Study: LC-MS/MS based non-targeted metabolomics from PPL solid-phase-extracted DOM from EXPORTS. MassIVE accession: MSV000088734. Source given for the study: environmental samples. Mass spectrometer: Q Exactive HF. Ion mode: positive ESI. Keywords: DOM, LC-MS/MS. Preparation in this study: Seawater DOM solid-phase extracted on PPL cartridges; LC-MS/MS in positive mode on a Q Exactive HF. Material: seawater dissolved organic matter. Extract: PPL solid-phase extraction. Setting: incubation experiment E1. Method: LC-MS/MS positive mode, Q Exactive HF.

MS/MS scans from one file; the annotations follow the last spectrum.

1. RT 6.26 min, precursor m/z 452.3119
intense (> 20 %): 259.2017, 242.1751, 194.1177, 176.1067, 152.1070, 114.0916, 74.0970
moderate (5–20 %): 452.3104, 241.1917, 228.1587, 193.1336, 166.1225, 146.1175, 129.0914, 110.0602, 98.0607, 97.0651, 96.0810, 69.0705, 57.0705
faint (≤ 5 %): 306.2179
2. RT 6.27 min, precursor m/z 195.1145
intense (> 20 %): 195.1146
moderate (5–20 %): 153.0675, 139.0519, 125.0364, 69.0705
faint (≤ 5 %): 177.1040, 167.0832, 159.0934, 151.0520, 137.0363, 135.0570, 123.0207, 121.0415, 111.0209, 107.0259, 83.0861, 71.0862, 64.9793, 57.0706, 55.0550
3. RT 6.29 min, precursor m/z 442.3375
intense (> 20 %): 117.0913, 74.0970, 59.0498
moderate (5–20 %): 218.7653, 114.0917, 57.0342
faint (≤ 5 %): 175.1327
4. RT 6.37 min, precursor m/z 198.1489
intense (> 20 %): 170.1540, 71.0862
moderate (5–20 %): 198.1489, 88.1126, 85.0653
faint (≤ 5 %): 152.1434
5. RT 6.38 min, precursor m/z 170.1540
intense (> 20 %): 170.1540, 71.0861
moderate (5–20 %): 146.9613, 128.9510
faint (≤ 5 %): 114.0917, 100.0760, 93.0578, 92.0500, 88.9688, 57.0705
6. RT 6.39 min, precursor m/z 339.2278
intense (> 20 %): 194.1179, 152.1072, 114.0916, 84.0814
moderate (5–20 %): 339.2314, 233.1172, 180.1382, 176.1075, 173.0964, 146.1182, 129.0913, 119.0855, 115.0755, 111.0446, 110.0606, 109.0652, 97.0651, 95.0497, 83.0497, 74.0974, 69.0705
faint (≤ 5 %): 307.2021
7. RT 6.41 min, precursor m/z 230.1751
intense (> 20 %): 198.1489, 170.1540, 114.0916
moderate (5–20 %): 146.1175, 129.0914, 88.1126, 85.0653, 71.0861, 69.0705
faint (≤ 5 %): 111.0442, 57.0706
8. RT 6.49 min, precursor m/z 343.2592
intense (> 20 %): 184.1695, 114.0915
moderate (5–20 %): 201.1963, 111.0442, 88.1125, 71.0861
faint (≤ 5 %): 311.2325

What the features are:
1 (452.3119): C24H42N3O5+; most likely C24H41N3O5 as [M+H]+. No structure assigned.
Assigned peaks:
57.0705 = C4H9+
69.0705 = C5H9+
74.0970 = C4H12N+
96.0810 = C6H10N+
97.0651 = C6H9O+
98.0607 = C5H8NO+
110.0602 = C6H8NO+
114.0916 = C6H12NO+
129.0914 = C7H13O2+
146.1175 = C7H16NO2+
152.1070 = C9H14NO+
166.1225 = C10H16NO+
176.1067 = C11H14NO+
193.1336 = C11H17N2O+
194.1177 = C11H16NO2+
241.1917 = C13H25N2O2+
242.1751 = C13H24NO3+
259.2017 = C13H27N2O3+
306.2179 = C17H28N3O2+
452.3104 = C24H42N3O5+ precursor
2 (195.1145): C8H20O3P+; most likely C8H19O3P as [M+H]+. No structure assigned. Likely class: Organic phosphonic acids and derivatives.
Assigned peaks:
55.0550 = C4H7+
57.0706 = C4H9+
69.0705 = C5H9+
71.0862 = C5H11+
83.0861 = C6H11+
111.0209 = C2H8O3P+
123.0207 = C3H8O3P+
125.0364 = C3H10O3P+
137.0363 = C4H10O3P+
139.0519 = C4H12O3P+
151.0520 = C5H12O3P+
153.0675 = C5H14O3P+
167.0832 = C6H16O3P+
195.1146 = C8H20O3P+ precursor
Chance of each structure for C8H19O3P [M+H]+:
0.27 Octylphosphonic acid, CCCCCCCCP(=O)(O)O
0.73 none of these
3 (442.3375): Ion formula C21H48NO8+; adduct and structure open. Likely class: Organooxygen compounds.
Assigned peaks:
57.0342 = C3H5O+
59.0498 = C3H7O+
117.0913 = C6H13O2+
175.1327 = C9H19O3+
4 (198.1489): Ion formula C11H20NO2+; adduct and structure open.
Assigned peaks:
71.0862 = C5H11+
85.0653 = C5H9O+
88.1126 = C5H14N+
152.1434 = C10H18N+
170.1540 = C10H20NO+
198.1489 = C11H20NO2+ precursor
5 (170.1540): Ion formula C10H20NO+; adduct and structure open. May be an in-source fragment.
Assigned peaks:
57.0705 = C4H9+
71.0861 = C5H11+
100.0760 = C5H10NO+
114.0917 = C6H12NO+
170.1540 = C10H20NO+ precursor
6 (339.2278): Ion formula C18H31N2O4+; adduct and structure open.
Assigned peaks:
69.0705 = C5H9+
74.0974 = C4H12N+
83.0497 = C5H7O+
84.0814 = C5H10N+
95.0497 = C6H7O+
97.0651 = C6H9O+
109.0652 = C7H9O+
110.0606 = C6H8NO+
111.0446 = C6H7O2+
114.0916 = C6H12NO+
115.0755 = C6H11O2+
119.0855 = C9H11+
129.0913 = C7H13O2+
146.1182 = C7H16NO2+
152.1072 = C9H14NO+
173.0964 = C12H13O+
176.1075 = C11H14NO+
180.1382 = C11H18NO+
194.1179 = C11H16NO2+
307.2021 = C17H27N2O3+
339.2314 = C18H31N2O4+ precursor
7 (230.1751): C12H24NO3+; most likely C12H23NO3 as [M+H]+. No structure assigned.
Assigned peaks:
57.0706 = C4H9+
69.0705 = C5H9+
71.0861 = C5H11+
85.0653 = C5H9O+
88.1126 = C5H14N+
111.0442 = C6H7O2+
114.0916 = C6H12NO+
129.0914 = C7H13O2+
146.1175 = C7H16NO2+
170.1540 = C10H20NO+
198.1489 = C11H20NO2+
Chance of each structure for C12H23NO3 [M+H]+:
0.11 6-(hexanoylamino)hexanoic acid, CCCCCC(=O)NCCCCCC(=O)O
0.07 methyl 6-(pentanoylamino)hexanoate, CCCCC(=O)NCCCCCC(=O)OC
0.82 none of these
8 (343.2592): C18H35N2O4+; most likely C18H34N2O4 as [M+H]+. No structure assigned. Likely class: Fatty Acyls.
Assigned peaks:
71.0861 = C5H11+
88.1125 = C5H14N+
111.0442 = C6H7O2+
114.0915 = C6H12NO+
184.1695 = C11H22NO+
201.1963 = C11H25N2O+
